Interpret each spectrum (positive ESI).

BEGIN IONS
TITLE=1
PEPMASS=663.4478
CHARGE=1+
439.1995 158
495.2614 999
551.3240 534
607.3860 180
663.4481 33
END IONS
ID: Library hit: Tris(2,4-di-tert-butylphenyl)phosphate; C42H63O4P; [M+H]+; CC(C)(C)c1ccc(OP(=O)(Oc2ccc(C(C)(C)C)cc2C(C)(C)C)Oc2ccc(C(C)(C)C)cc2C(C)(C)C)c(C(C)(C)C)c1. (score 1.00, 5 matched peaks). tR 3070 s.
Assigned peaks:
m/z 663.4481 C42H64O4P+ (precursor)
m/z 607.3860 C38H56O4P+ loss of C4H8
m/z 551.3240 C34H48O4P+ loss of C8H16
m/z 495.2614 C30H40O4P+ loss of C12H24
m/z 439.1995 C26H32O4P+

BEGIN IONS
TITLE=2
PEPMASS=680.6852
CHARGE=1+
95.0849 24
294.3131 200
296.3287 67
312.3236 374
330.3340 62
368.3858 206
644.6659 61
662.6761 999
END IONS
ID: [M+H]+ of Cer 44:0;O2, C44H89NO3; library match, given at the level the spectrum supports. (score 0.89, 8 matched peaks). tR 3839 s.
Assigned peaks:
m/z 662.6761 C44H88NO2+ loss of H2O
m/z 644.6659 C44H86NO+ loss of 2 H2O
m/z 368.3858 C24H50NO+
m/z 330.3340 C20H44NO2+
m/z 312.3236 C20H42NO+
m/z 294.3131 C20H40N+

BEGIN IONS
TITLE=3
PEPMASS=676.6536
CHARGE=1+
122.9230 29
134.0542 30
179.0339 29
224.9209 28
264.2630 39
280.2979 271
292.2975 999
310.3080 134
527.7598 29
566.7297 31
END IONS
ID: Ion C44H86NO3+, likely [M+H]+ of C44H85NO3; structure open. Likely class: Sphingolipids. (p = 0.98). tR 3720 s.
Assigned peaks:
m/z 310.3080 C20H40NO+
m/z 292.2975 C20H38N+
m/z 280.2979 C19H38N+

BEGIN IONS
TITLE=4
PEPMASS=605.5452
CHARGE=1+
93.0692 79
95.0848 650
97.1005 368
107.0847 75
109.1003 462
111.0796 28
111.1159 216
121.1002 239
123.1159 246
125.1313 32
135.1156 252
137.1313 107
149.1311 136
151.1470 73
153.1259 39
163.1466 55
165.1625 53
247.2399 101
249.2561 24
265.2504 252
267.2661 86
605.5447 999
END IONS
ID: Ion C39H73O4+, likely [M+H-H2O]+ of C39H74O5; structure open. (p = 0.95). tR 3156 s.
Assigned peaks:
m/z 605.5447 C39H73O4+ (precursor)
m/z 267.2661 C18H35O+
m/z 265.2504 C18H33O+
m/z 247.2399 C18H31+
m/z 165.1625 C12H21+
m/z 163.1466 C12H19+
m/z 153.1259 C10H17O+
m/z 151.1470 C11H19+
m/z 149.1311 C11H17+
m/z 137.1313 C10H17+
m/z 135.1156 C10H15+
m/z 125.1313 C9H17+
m/z 123.1159 C9H15+
m/z 121.1002 C9H13+
m/z 111.1159 C8H15+
m/z 111.0796 C7H11O+
m/z 109.1003 C8H13+
m/z 107.0847 C8H11+
m/z 97.1005 C7H13+
m/z 95.0848 C7H11+
m/z 93.0692 C7H9+

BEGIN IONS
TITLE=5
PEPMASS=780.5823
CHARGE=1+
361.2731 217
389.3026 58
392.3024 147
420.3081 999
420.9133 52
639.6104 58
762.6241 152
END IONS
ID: Ion formula C45H83NO7P+; adduct and structure open. (p = 0.92). tR 3220 s.
Assigned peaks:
m/z 420.3081 C25H42NO4+
m/z 389.3026 C25H41O3+
m/z 361.2731 C26H35N+•

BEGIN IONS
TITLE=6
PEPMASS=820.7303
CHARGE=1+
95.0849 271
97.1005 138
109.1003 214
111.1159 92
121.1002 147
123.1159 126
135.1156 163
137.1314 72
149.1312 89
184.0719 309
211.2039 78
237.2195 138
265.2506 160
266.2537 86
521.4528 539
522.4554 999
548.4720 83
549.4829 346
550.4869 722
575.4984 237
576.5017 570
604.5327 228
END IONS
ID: Level 3: TG 48:2 | C51H94O6 | [M+NH4]+. tR 3953 s.
Assigned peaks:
m/z 575.4984 C37H67O4+
m/z 549.4829 C35H65O4+
m/z 521.4528 C33H61O4+
m/z 265.2506 C18H33O+
m/z 237.2195 C16H29O+
m/z 211.2039 C14H27O+
m/z 149.1312 C11H17+
m/z 137.1314 C10H17+
m/z 135.1156 C10H15+
m/z 123.1159 C9H15+
m/z 121.1002 C9H13+
m/z 111.1159 C8H15+
m/z 109.1003 C8H13+
m/z 97.1005 C7H13+
m/z 95.0849 C7H11+

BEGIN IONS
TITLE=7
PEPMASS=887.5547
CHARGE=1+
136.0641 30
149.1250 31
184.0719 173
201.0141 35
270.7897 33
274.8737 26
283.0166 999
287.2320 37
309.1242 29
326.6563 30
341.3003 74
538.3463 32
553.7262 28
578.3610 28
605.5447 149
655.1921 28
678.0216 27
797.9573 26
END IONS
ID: Ion C45H85NaO13P+, likely [M+Na]+ of C45H85O13P; structure open. Likely class: Glycerophospholipids. (p = 0.96). tR 3118 s.
Assigned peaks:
m/z 283.0166 C6H13NaO9P+
m/z 184.0719 C9H12O4+•

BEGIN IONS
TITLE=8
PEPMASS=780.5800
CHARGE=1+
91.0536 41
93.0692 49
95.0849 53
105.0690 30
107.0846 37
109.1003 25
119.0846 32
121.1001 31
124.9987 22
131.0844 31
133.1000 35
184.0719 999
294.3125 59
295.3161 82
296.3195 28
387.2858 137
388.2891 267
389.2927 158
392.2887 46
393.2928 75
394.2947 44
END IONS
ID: Formula only (level 4): ion C45H83NO7P+; adduct uncertain. tR 2960 s.
Assigned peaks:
m/z 392.2887 C20H43NO4P+
m/z 387.2858 C25H39O3+
m/z 294.3125 C20H40N+
m/z 184.0719 C5H15NO4P+
m/z 95.0849 C7H11+
m/z 93.0692 C7H9+
m/z 91.0536 C7H7+

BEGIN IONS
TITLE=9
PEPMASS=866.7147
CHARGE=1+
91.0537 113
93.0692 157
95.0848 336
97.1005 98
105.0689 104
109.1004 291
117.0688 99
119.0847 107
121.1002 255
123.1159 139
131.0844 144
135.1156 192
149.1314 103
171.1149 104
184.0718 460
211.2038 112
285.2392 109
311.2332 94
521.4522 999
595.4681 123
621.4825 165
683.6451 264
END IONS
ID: Level 3: TG 52:7 | C55H92O6 | [M+NH4]+. tR 3830 s.
Assigned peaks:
m/z 683.6451 C50H83+ loss of C5H13NO6
m/z 621.4825 C41H65O4+
m/z 595.4681 C39H63O4+
m/z 521.4522 C33H61O4+
m/z 311.2332 C22H31O+
m/z 285.2392 C17H33O3+
m/z 211.2038 C14H27O+
m/z 171.1149 C13H15+
m/z 149.1314 C11H17+
m/z 135.1156 C10H15+
m/z 131.0844 C10H11+
m/z 123.1159 C9H15+
m/z 121.1002 C9H13+
m/z 119.0847 C9H11+
m/z 117.0688 C9H9+
m/z 109.1004 C8H13+
m/z 105.0689 C8H9+
m/z 97.1005 C7H13+
m/z 95.0848 C7H11+
m/z 93.0692 C7H9+
m/z 91.0537 C7H7+

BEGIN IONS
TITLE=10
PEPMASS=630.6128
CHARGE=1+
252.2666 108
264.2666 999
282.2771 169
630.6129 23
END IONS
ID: ceramide; Cer 18:1;O2/24:1; C42H81NO3; [M+H-H2O]+. tR 3456 s.
Assigned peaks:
m/z 630.6129 C42H80NO2+ (precursor)
m/z 282.2771 C18H36NO+
m/z 264.2666 C18H34N+
m/z 252.2666 C17H34N+

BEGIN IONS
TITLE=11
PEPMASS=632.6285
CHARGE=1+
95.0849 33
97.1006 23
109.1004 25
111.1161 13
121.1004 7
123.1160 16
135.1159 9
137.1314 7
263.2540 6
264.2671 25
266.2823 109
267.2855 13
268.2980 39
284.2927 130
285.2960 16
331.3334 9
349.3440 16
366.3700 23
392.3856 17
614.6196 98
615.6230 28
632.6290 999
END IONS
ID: Ion formula C42H82NO2+; adduct and structure open. (p = 0.99). tR 3522 s.
Assigned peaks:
m/z 632.6290 C42H82NO2+ (precursor)
m/z 614.6196 C42H80NO+ loss of H2O
m/z 392.3856 C26H50NO+
m/z 366.3700 C24H48NO+
m/z 349.3440 C24H45O+
m/z 331.3334 C24H43+
m/z 284.2927 C18H38NO+
m/z 268.2980 C18H38N+
m/z 266.2823 C18H36N+
m/z 264.2671 C18H34N+
m/z 137.1314 C10H17+
m/z 135.1159 C10H15+
m/z 123.1160 C9H15+
m/z 121.1004 C9H13+
m/z 111.1161 C8H15+
m/z 109.1004 C8H13+
m/z 97.1006 C7H13+
m/z 95.0849 C7H11+

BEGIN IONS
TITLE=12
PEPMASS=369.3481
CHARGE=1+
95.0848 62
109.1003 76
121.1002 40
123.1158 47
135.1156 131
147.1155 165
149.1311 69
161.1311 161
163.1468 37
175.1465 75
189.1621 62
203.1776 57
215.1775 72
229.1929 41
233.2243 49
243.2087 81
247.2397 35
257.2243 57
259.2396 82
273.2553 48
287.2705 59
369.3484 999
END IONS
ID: Ion formula C27H45+; adduct and structure open. (p = 1.00). tR 4247 s.
Assigned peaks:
m/z 369.3484 C27H45+ (precursor)
m/z 287.2705 C21H35+ loss of C6H10
m/z 273.2553 C20H33+ loss of C7H12
m/z 259.2396 C19H31+ loss of C8H14
m/z 257.2243 C19H29+ loss of C8H16
m/z 247.2397 C18H31+ loss of C9H14
m/z 243.2087 C18H27+ loss of C9H18
m/z 233.2243 C17H29+ loss of C10H16
m/z 229.1929 C17H25+ loss of C10H20
m/z 215.1775 C16H23+ loss of C11H22
m/z 203.1776 C15H23+ loss of C12H22
m/z 189.1621 C14H21+ loss of C13H24
m/z 175.1465 C13H19+ loss of C14H26
m/z 163.1468 C12H19+
m/z 161.1311 C12H17+
m/z 149.1311 C11H17+
m/z 147.1155 C11H15+
m/z 135.1156 C10H15+
m/z 123.1158 C9H15+
m/z 121.1002 C9H13+
m/z 109.1003 C8H13+
m/z 95.0848 C7H11+

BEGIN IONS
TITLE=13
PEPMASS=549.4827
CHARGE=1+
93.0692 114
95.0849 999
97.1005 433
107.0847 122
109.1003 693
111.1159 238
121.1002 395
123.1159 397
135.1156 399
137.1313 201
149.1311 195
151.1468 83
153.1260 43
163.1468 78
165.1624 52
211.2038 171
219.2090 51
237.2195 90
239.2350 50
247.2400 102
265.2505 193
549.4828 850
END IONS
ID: Ion formula C35H65O4+; adduct and structure open. Likely class: Glycerolipids. (p = 0.99). tR 4049 s.
Assigned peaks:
m/z 549.4828 C35H65O4+ (precursor)
m/z 265.2505 C18H33O+
m/z 247.2400 C18H31+
m/z 239.2350 C16H31O+
m/z 237.2195 C16H29O+
m/z 219.2090 C16H27+
m/z 211.2038 C14H27O+
m/z 165.1624 C12H21+
m/z 163.1468 C12H19+
m/z 153.1260 C10H17O+
m/z 151.1468 C11H19+
m/z 149.1311 C11H17+
m/z 137.1313 C10H17+
m/z 135.1156 C10H15+
m/z 123.1159 C9H15+
m/z 121.1002 C9H13+
m/z 111.1159 C8H15+
m/z 109.1003 C8H13+
m/z 107.0847 C8H11+
m/z 97.1005 C7H13+
m/z 95.0849 C7H11+
m/z 93.0692 C7H9+

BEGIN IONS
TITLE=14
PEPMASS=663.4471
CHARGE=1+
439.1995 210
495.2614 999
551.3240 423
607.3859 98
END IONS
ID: Putatively Tris(2,4-di-tert-butylphenyl)phosphate (C42H63O4P, [M+H]+): CC(C)(C)c1ccc(OP(=O)(Oc2ccc(C(C)(C)C)cc2C(C)(C)C)Oc2ccc(C(C)(C)C)cc2C(C)(C)C)c(C(C)(C)C)c1. tR 3954 s.
Assigned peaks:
m/z 607.3859 C38H56O4P+ loss of C4H8
m/z 551.3240 C34H48O4P+ loss of C8H16
m/z 495.2614 C30H40O4P+ loss of C12H24
m/z 439.1995 C26H32O4P+

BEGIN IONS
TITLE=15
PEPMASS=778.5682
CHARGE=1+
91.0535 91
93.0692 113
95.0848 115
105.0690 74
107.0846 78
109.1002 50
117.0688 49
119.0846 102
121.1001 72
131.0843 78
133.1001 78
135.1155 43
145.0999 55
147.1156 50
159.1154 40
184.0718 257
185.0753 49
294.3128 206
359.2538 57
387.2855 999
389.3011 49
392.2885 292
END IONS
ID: Ion formula C45H81NO7P+; adduct and structure open. (p = 1.00). tR 3098 s.
Assigned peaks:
m/z 392.2885 C20H43NO4P+
m/z 389.3011 C25H41O3+
m/z 387.2855 C25H39O3+
m/z 359.2538 C23H35O3+
m/z 294.3128 C20H40N+
m/z 184.0718 C5H15NO4P+
m/z 159.1154 C12H15+
m/z 147.1156 C11H15+
m/z 145.0999 C11H13+
m/z 135.1155 C10H15+
m/z 133.1001 C10H13+
m/z 131.0843 C10H11+
m/z 121.1001 C9H13+
m/z 119.0846 C9H11+
m/z 117.0688 C9H9+
m/z 109.1002 C8H13+
m/z 107.0846 C8H11+
m/z 105.0690 C8H9+
m/z 95.0848 C7H11+
m/z 93.0692 C7H9+
m/z 91.0535 C7H7+

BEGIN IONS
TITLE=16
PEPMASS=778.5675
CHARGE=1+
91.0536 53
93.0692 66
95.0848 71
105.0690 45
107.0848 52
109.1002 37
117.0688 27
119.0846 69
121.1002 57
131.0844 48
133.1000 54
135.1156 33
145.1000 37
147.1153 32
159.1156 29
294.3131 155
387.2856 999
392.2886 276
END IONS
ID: Ion formula C45H81NO7P+; adduct and structure open. (p = 1.00). tR 2969 s.
Assigned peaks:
m/z 392.2886 C20H43NO4P+
m/z 387.2856 C25H39O3+
m/z 294.3131 C20H40N+
m/z 133.1000 C10H13+
m/z 131.0844 C10H11+
m/z 121.1002 C9H13+
m/z 119.0846 C9H11+
m/z 107.0848 C8H11+
m/z 105.0690 C8H9+
m/z 95.0848 C7H11+
m/z 93.0692 C7H9+
m/z 91.0536 C7H7+

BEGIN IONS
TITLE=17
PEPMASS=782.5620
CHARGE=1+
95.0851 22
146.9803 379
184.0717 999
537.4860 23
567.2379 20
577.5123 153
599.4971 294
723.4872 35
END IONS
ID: Ion formula C42H82NNaO8P+; adduct and structure open. (p = 0.97). tR 4834 s.
Assigned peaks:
m/z 146.9803 C2H5NaO4P+

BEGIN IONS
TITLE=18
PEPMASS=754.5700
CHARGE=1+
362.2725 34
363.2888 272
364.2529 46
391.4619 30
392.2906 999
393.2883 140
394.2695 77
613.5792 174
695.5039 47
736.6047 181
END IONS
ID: Ion formula C43H81NO7P+; adduct and structure open. (p = 0.98). tR 3172 s.
Assigned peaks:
m/z 363.2888 C26H37N+•

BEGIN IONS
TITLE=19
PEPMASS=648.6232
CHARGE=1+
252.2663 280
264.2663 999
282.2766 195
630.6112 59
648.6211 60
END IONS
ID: Lipid: Cer 18:1;O2/24:1 (C42H81NO3, [M+H]+). tR 3426 s.
Assigned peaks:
m/z 648.6211 C42H82NO3+ (precursor)
m/z 630.6112 C42H80NO2+ loss of H2O
m/z 282.2766 C18H36NO+
m/z 264.2663 C18H34N+
m/z 252.2663 C17H34N+

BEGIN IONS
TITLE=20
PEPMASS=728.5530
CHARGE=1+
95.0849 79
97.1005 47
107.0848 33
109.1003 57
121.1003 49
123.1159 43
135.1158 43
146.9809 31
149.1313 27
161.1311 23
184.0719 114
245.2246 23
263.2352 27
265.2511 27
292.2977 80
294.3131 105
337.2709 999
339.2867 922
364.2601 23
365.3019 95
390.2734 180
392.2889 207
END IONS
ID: Ion C41H79NO7P+, likely [M+H]+ of C41H78NO7P; structure open. (p = 0.99). tR 3081 s.
Assigned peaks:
m/z 392.2889 C20H43NO4P+
m/z 390.2734 C20H41NO4P+
m/z 365.3019 C23H41O3+
m/z 339.2867 C21H39O3+
m/z 337.2709 C21H37O3+
m/z 294.3131 C20H40N+
m/z 292.2977 C20H38N+
m/z 184.0719 C5H15NO4P+
m/z 135.1158 C10H15+
m/z 123.1159 C9H15+
m/z 121.1003 C9H13+
m/z 109.1003 C8H13+
m/z 97.1005 C7H13+
m/z 95.0849 C7H11+

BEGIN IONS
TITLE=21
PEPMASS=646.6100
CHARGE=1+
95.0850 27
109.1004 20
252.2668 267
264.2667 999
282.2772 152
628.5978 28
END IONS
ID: Head-group and chain ions give ceramide: Cer 18:1;O2/24:2, C42H79NO3, [M+H]+. tR 3371 s.
Assigned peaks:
m/z 282.2772 C18H36NO+
m/z 264.2667 C18H34N+
m/z 252.2668 C17H34N+

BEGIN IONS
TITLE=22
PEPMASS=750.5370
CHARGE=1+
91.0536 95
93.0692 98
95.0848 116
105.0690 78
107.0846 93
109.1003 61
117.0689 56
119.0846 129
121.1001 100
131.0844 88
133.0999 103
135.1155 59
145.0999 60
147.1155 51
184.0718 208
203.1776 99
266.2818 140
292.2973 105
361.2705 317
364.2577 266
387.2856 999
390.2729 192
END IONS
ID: Ion formula C43H77NO7P+; adduct and structure open. (p = 1.00). tR 2659 s.
Assigned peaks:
m/z 390.2729 C20H41NO4P+
m/z 387.2856 C25H39O3+
m/z 364.2577 C18H39NO4P+
m/z 361.2705 C23H37O3+
m/z 292.2973 C20H38N+
m/z 266.2818 C18H36N+
m/z 203.1776 C15H23+
m/z 184.0718 C5H15NO4P+
m/z 147.1155 C11H15+
m/z 145.0999 C11H13+
m/z 135.1155 C10H15+
m/z 133.0999 C10H13+
m/z 131.0844 C10H11+
m/z 121.1001 C9H13+
m/z 119.0846 C9H11+
m/z 117.0689 C9H9+
m/z 109.1003 C8H13+
m/z 107.0846 C8H11+
m/z 105.0690 C8H9+
m/z 95.0848 C7H11+
m/z 93.0692 C7H9+
m/z 91.0536 C7H7+

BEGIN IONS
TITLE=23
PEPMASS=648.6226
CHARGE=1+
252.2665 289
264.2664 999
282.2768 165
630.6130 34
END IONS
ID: [M+H]+ of Cer 18:1;O2/24:1, C42H81NO3 (rule-based lipid annotation). Double-bond positions are not determined. tR 3560 s.
Assigned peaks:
m/z 282.2768 C18H36NO+
m/z 264.2664 C18H34N+
m/z 252.2665 C17H34N+

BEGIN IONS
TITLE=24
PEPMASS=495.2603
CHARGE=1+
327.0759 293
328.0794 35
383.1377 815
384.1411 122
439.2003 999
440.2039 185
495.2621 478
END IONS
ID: Ion C30H40O4P+, likely [M+H]+ of C30H39O4P; structure open. Likely class: Organic phosphoric acids and derivatives. (p = 0.97). tR 2839 s.
Structure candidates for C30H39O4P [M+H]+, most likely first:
tris(4-tert-butylphenyl) phosphate, CC(C)(C)c1ccc(OP(=O)(Oc2ccc(C(C)(C)C)cc2)Oc2ccc(C(C)(C)C)cc2)cc1 0.50
Tris(tert-butylphenyl) phosphate, CC(C)(C)c1ccccc1OP(=O)(Oc1ccccc1C(C)(C)C)Oc1ccccc1C(C)(C)C 0.09
tris[4-(2-methylpropyl)phenyl] phosphate, CC(C)Cc1ccc(OP(=O)(Oc2ccc(CC(C)C)cc2)Oc2ccc(CC(C)C)cc2)cc1 0.06
other 0.35
Assigned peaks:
m/z 495.2621 C30H40O4P+ (precursor)
m/z 439.2003 C26H32O4P+ loss of C4H8
m/z 383.1377 C22H24O4P+ loss of C8H16
m/z 327.0759 C18H16O4P+ loss of C12H24

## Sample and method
Source: Homo sapiens
Instrument: LTQ Orbitrap Velos
Preparation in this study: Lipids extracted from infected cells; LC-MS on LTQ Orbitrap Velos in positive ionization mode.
Dose: MOI 5
Material: cells
Strain: 2B4
Method: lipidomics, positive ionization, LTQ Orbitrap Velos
Treatment: icSARS-CoV infection
Time: 24 h post-infection
Data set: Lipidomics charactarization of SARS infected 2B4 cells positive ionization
Keywords: proteomics
